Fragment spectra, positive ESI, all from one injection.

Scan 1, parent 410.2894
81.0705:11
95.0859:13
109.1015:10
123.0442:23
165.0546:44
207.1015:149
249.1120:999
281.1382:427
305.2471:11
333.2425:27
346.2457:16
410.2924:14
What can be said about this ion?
Unknown. Elutes at 663 s.

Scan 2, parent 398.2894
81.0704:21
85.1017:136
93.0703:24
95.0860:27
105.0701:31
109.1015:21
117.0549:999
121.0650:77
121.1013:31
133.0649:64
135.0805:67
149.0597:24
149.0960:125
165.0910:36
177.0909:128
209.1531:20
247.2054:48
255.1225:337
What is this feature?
Assigned ions: 255.1225 C13H19O5+, 117.0549 C5H9O3+, 85.1017 C6H13+. C22H40NO5+; most likely C22H36O5 as [M+NH4]+. No structure assigned. Elutes at 659 s.

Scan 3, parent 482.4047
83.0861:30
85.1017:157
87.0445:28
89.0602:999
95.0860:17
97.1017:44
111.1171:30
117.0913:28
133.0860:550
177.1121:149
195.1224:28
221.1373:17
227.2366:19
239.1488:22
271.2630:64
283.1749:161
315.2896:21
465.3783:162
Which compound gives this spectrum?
Main product ions: 97.1017 C7H13+, 85.1017 C6H13+. C25H56NO7+; most likely C25H52O7 as [M+NH4]+. No structure assigned. Class: Organooxygen compounds. Elutes at 665 s.
Ranked candidates for C25H52O7 [M+NH4]+: CCCCCCCCCCCCCOCCOCCOCCOCCOCCOCCO (30%) | CC(C)CCCCCCCCCCOCCOCCOCCOCCOCCOCCO (9%) | not listed (61%)

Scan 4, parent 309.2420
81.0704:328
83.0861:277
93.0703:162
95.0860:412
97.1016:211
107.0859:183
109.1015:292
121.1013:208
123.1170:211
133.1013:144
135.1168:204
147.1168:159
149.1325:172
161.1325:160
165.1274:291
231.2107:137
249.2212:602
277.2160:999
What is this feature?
Peaks explained: 277.2160 C18H29O2+, 249.2212 C17H29O+, 95.0860 C7H11+. Composition C19H33O3+; not identified further. Elutes at 663 s.

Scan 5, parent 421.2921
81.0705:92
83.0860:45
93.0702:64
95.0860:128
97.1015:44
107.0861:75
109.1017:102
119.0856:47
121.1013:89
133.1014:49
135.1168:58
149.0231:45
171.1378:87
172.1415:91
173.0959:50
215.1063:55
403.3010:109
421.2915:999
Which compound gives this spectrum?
C23H42NaO5+; most likely C23H42O5 as [M+Na]+. No structure assigned. Another ion of the same compound would help confirm this. Elutes at 669 s.

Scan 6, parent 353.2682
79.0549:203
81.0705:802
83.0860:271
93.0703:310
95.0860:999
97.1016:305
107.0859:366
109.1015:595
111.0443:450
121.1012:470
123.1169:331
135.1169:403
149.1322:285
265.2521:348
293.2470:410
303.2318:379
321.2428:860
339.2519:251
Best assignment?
Fragment formulas: 321.2428 C20H33O3+, 95.0860 C7H11+, 81.0705 C6H9+. Composition C21H37O4+; not identified further. Elutes at 668 s.

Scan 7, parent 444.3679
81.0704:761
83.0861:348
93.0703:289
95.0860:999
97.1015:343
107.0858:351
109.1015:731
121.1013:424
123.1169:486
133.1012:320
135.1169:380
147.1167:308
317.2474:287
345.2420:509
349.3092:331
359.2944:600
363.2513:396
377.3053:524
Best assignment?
Fragments: 377.3053 C24H41O3+, 123.1169 C9H15+, 121.1013 C9H13+, 109.1015 C8H13+, 95.0860 C7H11+, 81.0704 C6H9+. C25H50NO5+; most likely C25H46O5 as [M+NH4]+. No structure assigned. Elutes at 664 s.

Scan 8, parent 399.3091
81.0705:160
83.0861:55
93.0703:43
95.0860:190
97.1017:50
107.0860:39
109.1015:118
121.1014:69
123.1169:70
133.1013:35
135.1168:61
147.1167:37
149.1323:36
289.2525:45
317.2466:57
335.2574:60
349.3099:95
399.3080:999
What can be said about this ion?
Main product ions: 123.1169 C9H15+, 109.1015 C8H13+, 95.0860 C7H11+, 81.0705 C6H9+. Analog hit: MG 18:2 | [M+H]+ | delta +44.0262 | +C2H4O. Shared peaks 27, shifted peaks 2. So [M+H]+ of C23H42O5. Treat the relationship as a lead only. Elutes at 666 s.

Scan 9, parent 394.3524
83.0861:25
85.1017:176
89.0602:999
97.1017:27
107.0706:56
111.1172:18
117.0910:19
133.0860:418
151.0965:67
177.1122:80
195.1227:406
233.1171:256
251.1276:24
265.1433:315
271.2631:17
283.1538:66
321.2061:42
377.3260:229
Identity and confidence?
C21H48NO5+; most likely C21H44O5 as [M+NH4]+. No structure assigned. Elutes at 665 s.
Ranked candidates for C21H44O5 [M+NH4]+: 2-[2-[2-(2-tridecoxyethoxy)ethoxy]ethoxy]ethanol, CCCCCCCCCCCCCOCCOCCOCCOCCO (13%) | 2-[2-[2-(2-tridecan-7-yloxyethoxy)ethoxy]ethoxy]ethanol, CCCCCCC(CCCCCC)OCCOCCOCCOCCO (6%) | CCCCCCCCCCCC(C)OCCOCCOCCOCCO (in silico) (4%) | not listed (77%)

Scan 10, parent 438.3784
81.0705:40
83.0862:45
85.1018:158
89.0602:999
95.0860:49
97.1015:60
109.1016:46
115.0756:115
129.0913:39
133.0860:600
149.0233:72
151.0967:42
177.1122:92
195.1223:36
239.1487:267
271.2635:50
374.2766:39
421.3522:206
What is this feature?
Assigned ions: 239.1487 C10H23O6+, 85.1018 C6H13+. C23H52NO6+; most likely C23H48O6 as [M+NH4]+. No structure assigned. Class: Organooxygen compounds. Elutes at 667 s.
Ranked candidates for C23H48O6 [M+NH4]+: 2-[2-[2-[2-(2-tridecoxyethoxy)ethoxy]ethoxy]ethoxy]ethanol, CCCCCCCCCCCCCOCCOCCOCCOCCOCCO (30%) | not listed (70%)

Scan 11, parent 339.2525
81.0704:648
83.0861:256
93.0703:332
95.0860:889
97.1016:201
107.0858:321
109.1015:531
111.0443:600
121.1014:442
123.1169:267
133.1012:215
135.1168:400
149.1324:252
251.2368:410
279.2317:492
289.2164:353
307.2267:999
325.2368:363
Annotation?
Peaks explained: 307.2267 C19H31O3+, 279.2317 C18H31O2+, 111.0443 C6H7O2+, 109.1015 C8H13+, 95.0860 C7H11+, 81.0704 C6H9+. Composition C20H35O4+; not identified further. Elutes at 660 s.

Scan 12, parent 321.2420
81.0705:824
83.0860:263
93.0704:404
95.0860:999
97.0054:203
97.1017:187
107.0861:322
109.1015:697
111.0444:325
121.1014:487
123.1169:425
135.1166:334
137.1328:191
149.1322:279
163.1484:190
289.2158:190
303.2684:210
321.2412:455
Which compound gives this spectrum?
Best ion formula, uncertain: C20H33O3+. Another ion of the same compound would help confirm this. Co-elutes with scan 6, which gives this ion as a fragment: possibly formed in the source. Elutes at 668 s.

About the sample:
Source given for the study: environmental samples
Mass spectrometer: Q Exactive
Sample: dose: 0 ng; time: 20 h; material: seawater extracted on PPL resin; storage ph: 2; setting: coastal seawater pier; treatment: xenobiotic mix spike
Title: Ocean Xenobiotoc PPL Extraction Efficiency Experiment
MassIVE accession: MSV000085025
